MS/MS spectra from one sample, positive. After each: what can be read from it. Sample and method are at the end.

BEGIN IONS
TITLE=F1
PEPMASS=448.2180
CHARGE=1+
163.1118 100 C11H15O+
233.1175 54 C14H17O3+
269.1390 37 C14H21O5+
145.1015 33 C11H13+
143.0705 33 C7H11O3+
125.0595 29 C7H9O2+
251.1275 26 C14H19O4+
191.1072 26 C12H15O2+
173.0964 25 C12H13O+
187.1118 25 C13H15O+
205.1223 23 C13H17O2+
215.1071 18 C14H15O2+
105.0704 16 C8H9+
97.0654 13 C6H9O+
107.0861 12 C8H11+
159.1161 11
121.0650 11 C8H9O+
85.0291 9 C4H5O2+
END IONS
Ion C20H34NO10+, likely [M+NH4]+ of C20H30O10; structure open. Eluted at 1.8 min.
Ranked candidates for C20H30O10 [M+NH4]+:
- CC(C=CC(=O)O)=CC=CCC(OC1OC(CO)C(O)C(O)C1O)C(C)CC(=O)O 0.41
- none of these 0.59

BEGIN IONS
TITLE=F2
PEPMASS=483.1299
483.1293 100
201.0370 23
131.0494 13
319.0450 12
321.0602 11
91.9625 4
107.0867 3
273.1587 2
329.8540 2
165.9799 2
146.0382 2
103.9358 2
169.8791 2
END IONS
Unknown. Eluted at 1.9 min.

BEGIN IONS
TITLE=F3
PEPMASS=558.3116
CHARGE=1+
199.1693 100 C12H23O2+
85.0291 77 C4H5O2+
181.1587 50 C12H21O+
163.1483 43 C12H19+
145.0496 27 C6H9O4+
97.0289 22 C5H5O2+
127.0390 21 C6H7O3+
69.0343 10 C4H5O+
83.0862 9 C6H11+
217.1796 8 C12H25O3+
81.0704 7 C6H9+
163.0611 7 C6H11O5+
109.0290 6 C6H5O2+
69.0706 6 C5H9+
93.0702 5 C7H9+
97.1018 5 C7H13+
121.1020 5 C9H13+
91.0390 5 C3H7O3+
END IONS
Ion C24H48NO13+, likely [M+NH4]+ of C24H44O13; structure open. Eluted at 2.0 min.

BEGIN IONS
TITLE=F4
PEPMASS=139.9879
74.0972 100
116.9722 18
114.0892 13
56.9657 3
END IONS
Not annotated. Eluted at 2.5 min.

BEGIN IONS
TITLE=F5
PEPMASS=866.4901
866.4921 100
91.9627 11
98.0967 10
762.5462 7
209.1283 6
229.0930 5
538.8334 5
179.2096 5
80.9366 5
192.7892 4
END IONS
Not annotated. Eluted at 1.9 min.

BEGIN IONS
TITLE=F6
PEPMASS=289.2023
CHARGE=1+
289.2023 100 C16H25N4O+ (precursor)
72.0815 57 C4H10N+
216.1382 42 C14H18NO+
120.0809 24 C8H10N+
174.1283 20 C12H16N+
90.9774 19
162.0913 14 C10H12NO+
237.9087 13
258.1605 12 C15H20N3O+
272.1751 12
215.1545 9 C14H19N2+
233.1649 9 C14H21N2O+
105.0703 9 C8H9+
146.0964 9 C10H12N+
97.0762 8 C5H9N2+
111.0918 8 C6H11N2+
174.0917 7 C11H12NO+
176.1072 6 C11H14NO+
END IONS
Ion C16H25N4O+; neutral C16H24N4O, RDBE 7; structure open. Eluted at 2.0 min.

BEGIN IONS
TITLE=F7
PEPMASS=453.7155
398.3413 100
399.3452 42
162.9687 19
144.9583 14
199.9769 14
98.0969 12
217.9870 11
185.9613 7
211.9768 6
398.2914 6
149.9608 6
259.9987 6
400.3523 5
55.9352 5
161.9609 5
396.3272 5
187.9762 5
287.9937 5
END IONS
Unassigned. Eluted at 2.2 min.

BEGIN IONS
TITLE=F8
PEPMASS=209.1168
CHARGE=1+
135.0803 100 C9H11O+
107.0494 17 C7H7O+
209.1169 17 C12H17O3+ (precursor)
84.9602 5
END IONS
Composition C12H17O3+; not identified further. Eluted at 2.4 min.

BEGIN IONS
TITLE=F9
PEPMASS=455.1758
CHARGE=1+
85.0290 100 C4H5O2+
71.0499 43 C4H7O+
129.0547 34 C6H9O3+
147.0652 16 C6H11O4+
83.0498 15 C5H7O+
111.0444 11 C6H7O2+
75.0447 9 C3H7O2+
293.1235 7 C12H21O8+
57.0344 7 C3H5O+
309.1183 7 C12H21O9+
153.0545 5 C8H9O3+
127.0391 4 C6H7O3+
73.0290 4 C3H5O2+
275.1119 4
239.0916 4
69.0342 3
99.0444 3
97.0287 3
END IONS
Composition C18H31O13+; not identified further. Likely class: Organooxygen compounds. Eluted at 2.2 min.

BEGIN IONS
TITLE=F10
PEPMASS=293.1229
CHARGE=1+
85.0291 100 C4H5O2+
71.0499 39 C4H7O+
129.0547 31 C6H9O3+
83.0498 26 C5H7O+
111.0444 22 C6H7O2+
153.0546 18 C8H9O3+
147.0651 11 C6H11O4+
239.0909 10
171.0652 9 C8H11O4+
75.0448 8 C3H7O2+
293.1228 8 C12H21O8+ (precursor)
275.1122 8 C12H19O7+
57.0343 8 C3H5O+
69.0343 7 C4H5O+
257.1012 6
201.0753 6
95.0495 5 C6H7O+
73.0292 5 C3H5O2+
END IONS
Composition C12H21O8+; not identified further. Eluted at 2.1 min.

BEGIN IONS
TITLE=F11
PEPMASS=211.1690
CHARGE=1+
109.1015 100 C8H13+
135.1169 80 C10H15+
95.0861 32 C7H11+
193.1588 25 C13H21O+
175.1481 23 C13H19+
119.0859 20
133.1012 19 C10H13+
107.0859 18 C8H11+
137.0960 18 C9H13O+
81.0705 17 C6H9+
151.1478 14 C11H19+
121.1012 14 C9H13+
123.0803 14 C8H11O+
69.0706 12 C5H9+
67.0551 12 C5H7+
83.0498 11 C5H7O+
123.1171 10 C9H15+
151.1115 10 C10H15O+
END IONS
Ion C13H23O2+, likely [M+H]+ of C13H22O2; structure open. Eluted at 2.2 min.

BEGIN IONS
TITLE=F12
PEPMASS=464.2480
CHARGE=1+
107.0859 100 C8H11+
93.0704 84 C7H9+
135.1169 74 C10H15+
73.0292 38 C3H5O2+
85.0291 22 C4H5O2+
97.0290 20 C5H5O2+
69.0343 12 C4H5O+
133.0498 11 C5H9O4+
91.0546 10 C7H7+
115.0394 10 C5H7O3+
79.0550 10 C6H7+
145.0493 9 C6H9O4+
127.0388 8 C6H7O3+
464.2480 6 C21H38NO10+ (precursor)
105.0702 5 C8H9+
61.0293 5 C2H5O2+
81.0705 5 C6H9+
95.0497 5 C6H7O+
END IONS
C21H34O10, [M+NH4]+: CC1(C)C2CC=C(COC3OC(COC4OCC(O)(CO)C4O)C(O)C(O)C3O)C1C2 or an isomer (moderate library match). Could also be [(1S,5R)-6,6-Dimethylbicyclo[3.1.1]hept-2-en-2-yl]methyl 6-O-alpha-L-arabinopyranosyl-beta-D-glucopyranoside (CC1(C)C2CC=C(COC3OC(COC4OCC(O)C(O)C4O)C(O)C(O)C3O)C1C2). Eluted at 2.1 min.

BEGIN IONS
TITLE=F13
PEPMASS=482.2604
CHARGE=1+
135.1170 100 C10H15+
93.0705 89 C7H9+
85.0291 54 C4H5O2+
107.0860 50 C8H11+
73.0293 37 C3H5O2+
97.0289 36 C5H5O2+
69.0708 33 C5H9+
133.0497 30 C5H9O4+
95.0861 30
295.1025 30 C11H19O9+
153.1272 29 C10H17O+
145.0497 28 C6H9O4+
115.0392 24 C5H7O3+
127.0394 21 C6H7O3+
259.0806 18
109.1016 18
97.0654 17 C6H9O+
69.0344 16 C4H5O+
END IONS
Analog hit: [(1S,5R)-6,6-Dimethylbicyclo[3.1.1]hept-2-en-2-yl]methyl 6-O-alpha-L-arabinopyranosyl-beta-D-glucopyranoside | CC1(C)C2CC=C(COC3OC(COC4OCC(O)C(O)C4O)C(O)C(O)C3O)C1C2 | [M+NH4]+ | delta +18.0106 | +H2O. Ion formula C21H40NO11+. The scaffold is a hypothesis. Eluted at 1.8 min.

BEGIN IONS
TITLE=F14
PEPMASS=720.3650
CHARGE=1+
85.0290 100 C4H5O2+
199.1691 89 C12H23O2+
145.0495 61 C6H9O4+
127.0391 34 C6H7O3+
181.1586 29 C12H21O+
97.0288 28 C5H5O2+
163.1480 27 C12H19+
325.1124 25 C12H21O10+
163.0600 15 C6H11O5+
217.1798 15 C12H25O3+
69.0343 10 C4H5O+
109.0288 9 C6H5O2+
91.0396 8 C3H7O3+
61.0292 7 C2H5O2+
81.0706 5 C6H9+
379.2324 5 C18H35O8+
97.1018 5 C7H13+
99.0446 5 C5H7O2+
END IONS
Ion C30H58NO18+, likely [M+NH4]+ of C30H54O18; structure open. Eluted at 1.9 min.

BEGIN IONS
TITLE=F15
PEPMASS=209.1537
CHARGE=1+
165.1272 100 C11H17O+
209.1536 51 C13H21O2+ (precursor)
84.9603 46
121.1011 12 C9H13+
102.9706 10
81.0342 10 C5H5O+
143.9969 10
109.0650 10 C7H9O+
69.0342 8 C4H5O+
149.1329 8 C11H17+
123.0806 7 C8H11O+
151.1120 7 C10H15O+
149.0960 7 C10H13O+
107.0859 6 C8H11+
120.9809 6
85.9637 6
144.9995 6
123.1166 5 C9H15+
END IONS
Composition C13H21O2+; not identified further. Eluted at 2.1 min.

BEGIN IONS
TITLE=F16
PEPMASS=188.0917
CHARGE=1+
84.0451 100 C4H6NO+
188.0917 18 C8H14NO4+ (precursor)
85.0291 16 C4H5O2+
87.0447 9 C4H7O2+
61.0293 8 C2H5O2+
126.0551 6 C6H8NO2+
128.0707 6 C6H10NO2+
83.0498 4
END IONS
Composition C8H14NO4+; not identified further. Eluted at 2.1 min.

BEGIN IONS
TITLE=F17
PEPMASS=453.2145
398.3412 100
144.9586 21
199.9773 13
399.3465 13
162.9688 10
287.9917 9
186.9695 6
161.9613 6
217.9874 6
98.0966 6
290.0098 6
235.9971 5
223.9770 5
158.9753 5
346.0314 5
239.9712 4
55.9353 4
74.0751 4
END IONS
Not annotated. Eluted at 2.2 min.

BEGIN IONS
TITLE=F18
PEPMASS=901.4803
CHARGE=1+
253.1949 100 C19H25+
85.0291 83 C4H5O2+
271.2062 36 C19H27O+
901.4806 28 C45H73O18+ (precursor)
145.0496 24 C6H9O4+
127.0391 24 C6H7O3+
157.1015 24 C12H13+
739.4220 23
69.0707 20 C5H9+
97.0292 19 C5H5O2+
147.1172 17 C11H15+
397.3101 16 C27H41O2+
415.3224 15 C27H43O3+
577.3693 15
69.0343 15 C4H5O+
109.0652 14 C7H9O+
115.0756 12 C6H11O2+
133.1013 11 C10H13+
END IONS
Composition C45H73O18+; not identified further. Likely class: Steroids and steroid derivatives. Eluted at 2.0 min.

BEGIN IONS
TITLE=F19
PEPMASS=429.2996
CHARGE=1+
429.2993 100 C27H41O4+ (precursor)
81.0704 21 C6H9+
133.1010 17 C10H13+
109.1015 15 C8H13+
159.1165 14 C12H15+
157.1014 14 C12H13+
411.2889 13 C27H39O3+
107.0857 12 C8H11+
125.0961 11 C8H13O+
95.0858 11 C7H11+
105.0701 11 C8H9+
121.1012 10 C9H13+
85.0652 10 C5H9O+
93.0703 10 C7H9+
119.0856 9 C9H11+
147.1168 8 C11H15+
355.2263 8 C23H31O3+
211.1475 8
END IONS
Composition C27H41O4+; not identified further. Eluted at 2.0 min.

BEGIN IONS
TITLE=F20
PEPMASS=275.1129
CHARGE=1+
83.0498 100 C5H7O+
69.0343 90 C4H5O+
85.0291 88 C4H5O2+
113.0600 80 C6H9O2+
111.0444 74 C6H7O2+
95.0496 51 C6H7O+
73.0291 29 C3H5O2+
129.0547 26 C6H9O3+
275.1125 24 C12H19O7+ (precursor)
117.0549 24 C5H9O3+
57.0344 23 C3H5O+
109.0287 23 C6H5O2+
71.0500 20 C4H7O+
67.0551 20 C5H7+
71.0137 15 C3H3O2+
99.0448 15 C5H7O2+
55.0552 13 C4H7+
101.0601 12 C5H9O2+
END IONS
Best ion formula, uncertain: C12H19O7+. Eluted at 2.2 min.

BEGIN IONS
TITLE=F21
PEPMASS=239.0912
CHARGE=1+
83.0498 100 C5H7O+
111.0444 26 C6H7O2+
95.0497 19 C6H7O+
153.0547 17 C8H9O3+
239.0914 17 C12H15O5+ (precursor)
157.0497 11 C7H9O4+
113.0601 11 C6H9O2+
127.0391 10 C6H7O3+
67.0551 10 C5H7+
99.0446 8 C5H7O2+
85.0291 7 C4H5O2+
55.0551 7 C4H7+
69.0343 6 C4H5O+
97.0653 6 C6H9O+
121.0649 5 C8H9O+
71.0499 3
END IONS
Composition C12H15O5+; not identified further. Eluted at 2.2 min.

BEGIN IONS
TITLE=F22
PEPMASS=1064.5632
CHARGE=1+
867.4725 100 C45H71O16+
85.0290 37 C4H5O2+
213.1634 15 C16H21+
129.0547 10 C6H9O3+
81.0705 9 C6H9+
413.3057 8 C27H41O3+
111.0444 5 C6H7O2+
83.0498 5 C5H7O+
157.1007 4 C12H13+
181.1219 4
395.2937 4
721.4141 4
131.0856 4
107.0857 3
167.1065 3
95.0859 3
125.0960 3
163.1115 3
END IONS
Ion C51H86NO22+, likely [M+NH4]+ of C51H82O22; structure open. Likely class: Steroids and steroid derivatives. Eluted at 2.1 min.

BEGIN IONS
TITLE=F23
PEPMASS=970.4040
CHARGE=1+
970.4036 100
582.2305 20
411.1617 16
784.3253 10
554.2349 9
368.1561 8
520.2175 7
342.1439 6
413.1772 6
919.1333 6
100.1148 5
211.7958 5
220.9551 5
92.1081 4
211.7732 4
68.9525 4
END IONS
No confident match or formula. Eluted at 2.4 min.

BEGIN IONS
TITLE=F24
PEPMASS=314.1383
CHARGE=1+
177.0544 100 C10H9O3+ feruloyl acylium
121.0649 52 C8H9O+ from *CCc1ccc(O)cc1
145.0283 46 C9H5O2+
314.1382 34 C18H20NO4+ (precursor)
117.0337 6 C8H5O+
93.0704 6 C7H9+
END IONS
feruloyltyramine, C18H19NO4, [M+H]+, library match (level 2). SMILES COc1cc(C=CC(=O)NCCc2ccc(O)cc2)ccc1O. Eluted at 2.0 min.

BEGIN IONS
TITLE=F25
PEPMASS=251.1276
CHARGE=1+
163.1117 100 C11H15O+
145.1014 53 C11H13+
187.1123 30 C13H15O+
59.0501 28 C3H7O+
173.0962 26 C12H13O+
215.1068 26 C14H15O2+
159.1167 20 C12H15+
191.1072 16 C12H15O2+
119.0857 15 C9H11+
121.0653 13 C8H9O+
233.1178 13 C14H17O3+
105.0703 12 C8H9+
95.0496 12 C6H7O+
107.0495 12 C7H7O+
109.0649 11 C7H9O+
93.0707 11 C7H9+
205.1225 10 C13H17O2+
91.0551 8 C7H7+
END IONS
Composition C14H19O4+; not identified further. Eluted at 1.8 min.

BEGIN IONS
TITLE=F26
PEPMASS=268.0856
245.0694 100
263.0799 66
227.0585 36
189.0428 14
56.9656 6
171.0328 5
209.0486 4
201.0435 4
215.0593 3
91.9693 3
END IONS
Unassigned. Eluted at 1.7 min.

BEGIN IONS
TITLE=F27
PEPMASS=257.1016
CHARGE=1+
83.0498 100 C5H7O+
111.0444 62 C6H7O2+
153.0546 48 C8H9O3+
85.0290 19 C4H5O2+
239.0910 14 C12H15O5+
121.0653 11 C8H9O+
95.0496 10 C6H7O+
69.0344 9 C4H5O+
55.0552 8 C4H7+
257.1028 8 C12H17O6+ (precursor)
71.0498 7 C4H7O+
113.0599 6 C6H9O2+
99.0445 6 C5H7O2+
151.0755 6 C9H11O2+
157.0498 5 C7H9O4+
129.0547 4 C6H9O3+
57.0343 4
71.0136 3
END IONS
Composition C12H17O6+; not identified further. This ion alone may not settle the call. Eluted at 2.2 min.

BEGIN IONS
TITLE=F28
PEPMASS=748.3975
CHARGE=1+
85.0291 100 C4H5O2+
227.2005 90 C14H27O2+
145.0496 55 C6H9O4+
127.0391 37 C6H7O3+
97.0290 26 C5H5O2+
325.1126 25 C12H21O10+
209.1902 23 C14H25O+
191.1794 19 C14H23+
163.0600 13 C6H11O5+
69.0343 10 C4H5O+
91.0396 9 C3H7O3+
109.0288 8 C6H5O2+
245.2115 7 C14H29O3+
61.0292 5 C2H5O2+
69.0708 5 C5H9+
135.1165 5 C10H15+
99.0447 5 C5H7O2+
121.1015 5 C9H13+
END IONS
Ion C32H62NO18+, likely [M+NH4]+ of C32H58O18; structure open. Eluted at 2.4 min.

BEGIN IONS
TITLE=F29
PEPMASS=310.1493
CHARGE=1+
85.0290 100 C4H5O2+
293.1229 60 C12H21O8+
71.0499 39 C4H7O+
129.0547 37 C6H9O3+
111.0443 24 C6H7O2+
83.0498 19 C5H7O+
153.0546 17 C8H9O3+
275.1121 17 C12H19O7+
147.0652 17 C6H11O4+
239.0913 13 C12H15O5+
75.0448 11 C3H7O2+
57.0345 10 C3H5O+
257.1013 8
171.0649 8
86.0323 7
69.0342 7 C4H5O+
201.0755 6 C9H13O5+
99.0446 6 C5H7O2+
END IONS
Formula C12H20O8 ([M+NH4]+), rings plus double bonds: 3. No structure assigned. Eluted at 2.2 min.

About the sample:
Source: Solanum tuberosum
MS platform: Orbitrap
Study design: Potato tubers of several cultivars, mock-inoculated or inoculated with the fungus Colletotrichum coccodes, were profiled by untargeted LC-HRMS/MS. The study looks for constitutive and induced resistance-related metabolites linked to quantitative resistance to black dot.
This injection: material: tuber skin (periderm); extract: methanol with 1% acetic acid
